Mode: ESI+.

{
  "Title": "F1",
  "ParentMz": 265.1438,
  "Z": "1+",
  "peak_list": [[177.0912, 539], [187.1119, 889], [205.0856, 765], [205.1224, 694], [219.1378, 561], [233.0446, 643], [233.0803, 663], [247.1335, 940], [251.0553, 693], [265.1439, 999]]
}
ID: Peaks explained: 247.1335 C15H19O3+, 219.1378 C14H19O2+, 205.1224 C13H17O2+, 205.0856 C12H13O3+, 187.1119 C13H15O+, 177.0912 C11H13O2+. Composition C15H21O4+; not identified further. Confidence 1.00. RT = 234 s

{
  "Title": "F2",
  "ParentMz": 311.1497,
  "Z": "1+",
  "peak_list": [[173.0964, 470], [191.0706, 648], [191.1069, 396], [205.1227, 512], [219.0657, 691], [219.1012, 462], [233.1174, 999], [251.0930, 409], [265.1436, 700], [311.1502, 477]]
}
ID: Peaks explained: 265.1436 C15H21O4+, 233.1174 C14H17O3+, 191.0706 C11H11O3+. C16H23O6+; most likely C16H22O6 as [M+H]+. No structure assigned. Confidence 0.96. RT = 242 s

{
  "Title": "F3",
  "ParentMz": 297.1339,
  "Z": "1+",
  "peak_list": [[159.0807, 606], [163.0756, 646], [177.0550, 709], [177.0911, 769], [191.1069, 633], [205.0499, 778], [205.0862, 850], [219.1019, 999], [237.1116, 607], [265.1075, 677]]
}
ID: Fragments: 219.1019 C13H15O3+, 205.0862 C12H13O3+, 177.0911 C11H13O2+, 177.0550 C10H9O3+. Composition C15H21O6+; not identified further. Confidence 0.99. RT = 234 s

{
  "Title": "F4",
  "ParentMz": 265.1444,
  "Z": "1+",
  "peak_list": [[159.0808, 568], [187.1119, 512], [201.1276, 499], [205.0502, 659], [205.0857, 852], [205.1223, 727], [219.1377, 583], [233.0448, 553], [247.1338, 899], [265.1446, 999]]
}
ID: Fragments: 247.1338 C15H19O3+, 219.1377 C14H19O2+, 205.1223 C13H17O2+, 205.0857 C12H13O3+. Composition C15H21O4+; not identified further. Confidence 1.00. RT = 225 s

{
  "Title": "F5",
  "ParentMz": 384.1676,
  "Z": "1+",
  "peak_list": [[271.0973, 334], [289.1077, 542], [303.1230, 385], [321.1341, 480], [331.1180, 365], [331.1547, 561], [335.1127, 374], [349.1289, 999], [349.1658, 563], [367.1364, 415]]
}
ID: Fragment formulas: 349.1289 C18H21O7+, 321.1341 C17H21O6+, 303.1230 C17H19O5+, 289.1077 C16H17O5+. C18H26NO8+; most likely C18H22O8 as [M+NH4]+. No structure assigned. Confidence 0.96. RT = 219 s

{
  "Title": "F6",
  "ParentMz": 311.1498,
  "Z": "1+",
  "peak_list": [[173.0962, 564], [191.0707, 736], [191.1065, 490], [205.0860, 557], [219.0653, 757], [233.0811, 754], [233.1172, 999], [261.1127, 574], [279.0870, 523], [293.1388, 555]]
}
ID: Peaks explained: 261.1127 C15H17O4+, 233.1172 C14H17O3+, 233.0811 C13H13O4+, 191.0707 C11H11O3+. C16H23O6+; most likely C16H22O6 as [M+H]+. No structure assigned. Confidence 0.94. RT = 229 s

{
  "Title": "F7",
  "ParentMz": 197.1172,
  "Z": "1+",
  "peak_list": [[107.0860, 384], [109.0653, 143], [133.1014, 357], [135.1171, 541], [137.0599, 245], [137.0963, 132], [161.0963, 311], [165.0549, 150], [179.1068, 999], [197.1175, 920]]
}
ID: C11H16O3, seen as [M+H]+. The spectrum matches Loliolide, CC1(C)CC(O)CC2(C)OC(=O)C=C12 (MSI level 2). RT = 216 s

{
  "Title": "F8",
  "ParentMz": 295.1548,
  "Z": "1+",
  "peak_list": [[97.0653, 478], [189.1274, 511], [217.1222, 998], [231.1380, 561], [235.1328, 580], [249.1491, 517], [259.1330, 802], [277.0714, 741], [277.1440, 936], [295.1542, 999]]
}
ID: Fragments: 277.1440 C16H21O4+, 259.1330 C16H19O3+, 235.1328 C14H19O3+, 217.1222 C14H17O2+. Composition C16H23O5+; not identified further. Confidence 1.00. RT = 218 s

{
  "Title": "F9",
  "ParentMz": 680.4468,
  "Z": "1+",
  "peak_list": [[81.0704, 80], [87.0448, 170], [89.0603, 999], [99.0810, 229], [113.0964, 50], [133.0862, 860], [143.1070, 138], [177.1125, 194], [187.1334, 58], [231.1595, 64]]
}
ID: Fragments: 177.1125 C8H17O4+, 133.0862 C6H13O3+, 99.0810 C6H11O+, 89.0603 C4H9O2+. C30H66NO15+; most likely C30H62O15 as [M+NH4]+. No structure assigned. Confidence 0.98. RT = 220 s.
Structure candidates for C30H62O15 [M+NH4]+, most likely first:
  10% CCC(COCCOCCOCCOCCO)(COCCOCCOCCOCCO)COCCOCCOCCOCCO (in silico)
  4% OCCOCCOCCOCCOCCOCCOCCCCOCCOCCOCCOCCOCCOCCOCCO
  86% none of these

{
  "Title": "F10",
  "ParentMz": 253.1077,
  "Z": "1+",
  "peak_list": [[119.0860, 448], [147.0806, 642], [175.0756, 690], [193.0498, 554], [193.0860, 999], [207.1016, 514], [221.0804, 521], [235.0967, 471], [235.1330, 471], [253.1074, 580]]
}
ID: Fragments: 193.0860 C11H13O3+, 175.0756 C11H11O2+, 147.0806 C10H11O+. Composition C13H17O5+; not identified further. Confidence 1.00. RT = 216 s

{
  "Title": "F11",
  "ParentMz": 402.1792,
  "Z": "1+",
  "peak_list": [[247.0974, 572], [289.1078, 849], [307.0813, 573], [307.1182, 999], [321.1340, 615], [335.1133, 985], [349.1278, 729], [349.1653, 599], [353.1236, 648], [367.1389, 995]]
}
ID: Main product ions: 367.1389 C18H23O8+, 353.1236 C17H21O8+, 349.1278 C18H21O7+, 335.1133 C17H19O7+, 307.1182 C16H19O6+, 289.1078 C16H17O5+. C18H28NO9+; most likely C18H24O9 as [M+NH4]+. No structure assigned. Confidence 0.93. RT = 220 s

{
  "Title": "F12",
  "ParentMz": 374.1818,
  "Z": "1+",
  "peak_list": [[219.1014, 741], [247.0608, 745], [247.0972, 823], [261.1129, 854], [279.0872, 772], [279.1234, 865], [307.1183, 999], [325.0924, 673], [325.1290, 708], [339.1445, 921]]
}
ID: Peaks explained: 339.1445 C17H23O7+, 307.1183 C16H19O6+, 279.1234 C15H19O5+, 261.1129 C15H17O4+. C17H28NO8+; most likely C17H24O8 as [M+NH4]+. No structure assigned. Confidence 0.97. RT = 232 s

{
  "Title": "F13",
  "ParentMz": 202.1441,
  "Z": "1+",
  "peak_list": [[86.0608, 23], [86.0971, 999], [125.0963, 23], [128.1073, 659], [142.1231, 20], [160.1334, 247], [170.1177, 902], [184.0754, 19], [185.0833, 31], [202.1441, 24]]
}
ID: Peaks explained: 170.1177 C9H16NO2+, 86.0971 C5H12N+. C10H20NO3+; most likely C10H19NO3 as [M+H]+. No structure assigned. Confidence 0.99. RT = 238 s

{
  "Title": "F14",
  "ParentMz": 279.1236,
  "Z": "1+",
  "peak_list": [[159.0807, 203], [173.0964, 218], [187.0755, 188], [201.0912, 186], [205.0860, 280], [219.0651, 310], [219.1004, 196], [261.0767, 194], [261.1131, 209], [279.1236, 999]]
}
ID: Peaks explained: 261.1131 C15H17O4+, 219.0651 C12H11O4+, 205.0860 C12H13O3+, 173.0964 C12H13O+. Composition C15H19O5+; not identified further. Confidence 1.00. RT = 216 s

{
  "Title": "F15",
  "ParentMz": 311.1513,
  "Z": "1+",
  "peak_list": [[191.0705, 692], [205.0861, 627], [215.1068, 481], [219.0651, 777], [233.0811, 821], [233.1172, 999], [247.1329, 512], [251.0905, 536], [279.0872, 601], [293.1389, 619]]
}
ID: Fragment formulas: 233.1172 C14H17O3+, 233.0811 C13H13O4+, 191.0705 C11H11O3+. C16H23O6+; most likely C16H22O6 as [M+H]+. No structure assigned. Confidence 0.93. RT = 216 s

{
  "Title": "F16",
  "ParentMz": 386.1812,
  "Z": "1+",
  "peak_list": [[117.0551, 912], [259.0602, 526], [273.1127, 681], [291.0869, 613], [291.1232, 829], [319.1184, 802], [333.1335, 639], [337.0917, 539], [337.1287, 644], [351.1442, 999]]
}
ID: Assigned ions: 351.1442 C18H23O7+, 291.1232 C16H19O5+, 117.0551 C5H9O3+. C18H28NO8+; most likely C18H24O8 as [M+NH4]+. No structure assigned. Confidence 0.94. RT = 233 s

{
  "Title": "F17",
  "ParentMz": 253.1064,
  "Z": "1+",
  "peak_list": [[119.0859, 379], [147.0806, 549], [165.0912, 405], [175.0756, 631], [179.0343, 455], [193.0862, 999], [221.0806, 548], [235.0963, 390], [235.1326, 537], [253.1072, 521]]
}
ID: Assigned ions: 221.0806 C12H13O4+, 193.0862 C11H13O3+, 179.0343 C9H7O4+, 175.0756 C11H11O2+, 165.0912 C10H13O2+, 147.0806 C10H11O+. Composition C13H17O5+; not identified further. Confidence 1.00. RT = 222 s

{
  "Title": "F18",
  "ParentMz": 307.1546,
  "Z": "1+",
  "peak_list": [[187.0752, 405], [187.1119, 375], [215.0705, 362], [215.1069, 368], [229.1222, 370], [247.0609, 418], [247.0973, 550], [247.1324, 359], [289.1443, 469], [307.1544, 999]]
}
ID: Main product ions: 289.1443 C17H21O4+, 247.0973 C14H15O4+. Composition C17H23O5+; not identified further. Confidence 0.99. RT = 239 s

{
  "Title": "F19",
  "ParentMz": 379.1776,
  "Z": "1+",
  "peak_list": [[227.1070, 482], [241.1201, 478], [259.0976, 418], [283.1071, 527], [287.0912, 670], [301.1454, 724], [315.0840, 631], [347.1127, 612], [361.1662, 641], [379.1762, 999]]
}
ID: Assigned ions: 361.1662 C20H25O6+, 301.1454 C18H21O4+. Composition C20H27O7+; not identified further. Confidence 1.00. RT = 242 s

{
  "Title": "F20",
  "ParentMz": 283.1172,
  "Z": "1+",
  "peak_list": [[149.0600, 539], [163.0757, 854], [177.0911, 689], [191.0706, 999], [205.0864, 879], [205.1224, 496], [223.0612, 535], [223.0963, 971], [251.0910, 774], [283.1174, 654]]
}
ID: Peaks explained: 223.0963 C12H15O4+, 205.0864 C12H13O3+, 191.0706 C11H11O3+. Composition C14H19O6+; not identified further. Confidence 1.00. RT = 224 s

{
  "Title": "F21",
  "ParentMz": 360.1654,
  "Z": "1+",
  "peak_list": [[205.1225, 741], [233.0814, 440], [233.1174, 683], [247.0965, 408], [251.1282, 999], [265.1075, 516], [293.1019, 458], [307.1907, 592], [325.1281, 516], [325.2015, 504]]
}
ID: Peaks explained: 325.1281 C16H21O7+, 293.1019 C15H17O6+, 265.1075 C14H17O5+, 251.1282 C14H19O4+, 233.1174 C14H17O3+, 205.1225 C13H17O2+. C16H26NO8+; most likely C16H22O8 as [M+NH4]+. No structure assigned. Confidence 0.97. RT = 226 s

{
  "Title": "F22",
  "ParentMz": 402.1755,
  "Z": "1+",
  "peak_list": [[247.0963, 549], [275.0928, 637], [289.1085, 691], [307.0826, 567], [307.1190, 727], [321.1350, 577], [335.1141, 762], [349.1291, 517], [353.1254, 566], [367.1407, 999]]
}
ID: Main product ions: 367.1407 C18H23O8+, 335.1141 C17H19O7+, 321.1350 C17H21O6+, 307.1190 C16H19O6+, 289.1085 C16H17O5+, 275.0928 C15H15O5+. C18H28NO9+; most likely C18H24O9 as [M+NH4]+. No structure assigned. Confidence 0.94. RT = 221 s

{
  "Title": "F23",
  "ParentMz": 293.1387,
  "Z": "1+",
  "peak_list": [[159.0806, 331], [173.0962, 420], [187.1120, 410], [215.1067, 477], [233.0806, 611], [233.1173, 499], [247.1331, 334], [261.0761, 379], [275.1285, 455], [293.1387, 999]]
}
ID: Composition C16H21O5+; not identified further. Confidence 0.99. RT = 237 s

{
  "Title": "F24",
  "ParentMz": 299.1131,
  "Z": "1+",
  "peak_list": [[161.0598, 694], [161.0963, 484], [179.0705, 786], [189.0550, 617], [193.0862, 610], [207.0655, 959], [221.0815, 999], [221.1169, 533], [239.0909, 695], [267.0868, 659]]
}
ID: C14H19O7+; most likely C14H18O7 as [M+H]+. No structure assigned. Confidence 0.90. RT = 225 s

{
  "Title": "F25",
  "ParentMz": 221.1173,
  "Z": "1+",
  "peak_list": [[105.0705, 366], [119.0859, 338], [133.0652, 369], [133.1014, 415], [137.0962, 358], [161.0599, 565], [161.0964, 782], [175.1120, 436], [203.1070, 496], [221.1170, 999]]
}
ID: Assigned ions: 161.0964 C11H13O+, 161.0599 C10H9O2+. Composition C13H17O3+; not identified further. Confidence 1.00. RT = 243 s

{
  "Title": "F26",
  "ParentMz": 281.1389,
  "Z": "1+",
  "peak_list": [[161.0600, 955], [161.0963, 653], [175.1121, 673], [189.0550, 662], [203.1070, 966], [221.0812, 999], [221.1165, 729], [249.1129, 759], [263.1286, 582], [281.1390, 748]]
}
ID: Fragment formulas: 221.0812 C12H13O4+, 203.1070 C13H15O2+, 161.0600 C10H9O2+. C15H21O5+; most likely C15H20O5 as [M+H]+. No structure assigned. Confidence 0.72. RT = 241 s

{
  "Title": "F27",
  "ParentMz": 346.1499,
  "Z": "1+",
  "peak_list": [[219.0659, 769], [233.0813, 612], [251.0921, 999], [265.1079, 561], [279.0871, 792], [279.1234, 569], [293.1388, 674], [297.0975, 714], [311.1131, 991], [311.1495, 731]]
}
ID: Peaks explained: 311.1131 C15H19O7+, 297.0975 C14H17O7+, 279.0871 C14H15O6+, 251.0921 C13H15O5+, 233.0813 C13H13O4+, 219.0659 C12H11O4+. C15H24NO8+; most likely C15H20O8 as [M+NH4]+. No structure assigned. Confidence 0.95. RT = 215 s

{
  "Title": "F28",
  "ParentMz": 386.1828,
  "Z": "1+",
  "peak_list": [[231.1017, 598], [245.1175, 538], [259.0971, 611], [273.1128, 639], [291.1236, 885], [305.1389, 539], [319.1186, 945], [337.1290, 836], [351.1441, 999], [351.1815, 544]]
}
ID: Peaks explained: 351.1441 C18H23O7+, 319.1186 C17H19O6+, 291.1236 C16H19O5+. C18H28NO8+; most likely C18H24O8 as [M+NH4]+. No structure assigned. Confidence 0.95. RT = 241 s

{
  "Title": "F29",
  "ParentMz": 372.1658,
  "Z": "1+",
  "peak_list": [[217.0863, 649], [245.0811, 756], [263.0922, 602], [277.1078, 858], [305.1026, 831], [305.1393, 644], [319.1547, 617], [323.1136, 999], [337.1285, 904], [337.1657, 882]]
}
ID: Fragment formulas: 337.1285 C17H21O7+, 323.1136 C16H19O7+, 305.1026 C16H17O6+, 277.1078 C15H17O5+, 263.0922 C14H15O5+, 245.0811 C14H13O4+. C17H26NO8+; most likely C17H22O8 as [M+NH4]+. No structure assigned. Confidence 0.95. RT = 240 s

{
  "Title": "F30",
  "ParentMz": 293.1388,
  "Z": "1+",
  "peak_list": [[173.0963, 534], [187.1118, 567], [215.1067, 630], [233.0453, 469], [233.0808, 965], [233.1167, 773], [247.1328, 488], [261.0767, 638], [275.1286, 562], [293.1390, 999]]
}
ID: Assigned ions: 233.1167 C14H17O3+, 233.0808 C13H13O4+, 215.1067 C14H15O2+. Composition C16H21O5+; not identified further. Confidence 0.99. RT = 231 s

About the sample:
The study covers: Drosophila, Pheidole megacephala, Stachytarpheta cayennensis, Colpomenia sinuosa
Acquired on: Q Exactive
Sample metadata: latitude and longitude as deposited: 21.64 N, 158.06 W; extract: methanol (100%); method: C18 reverse phase, positive mode, Q Exactive; material: seawater dissolved organic matter
Data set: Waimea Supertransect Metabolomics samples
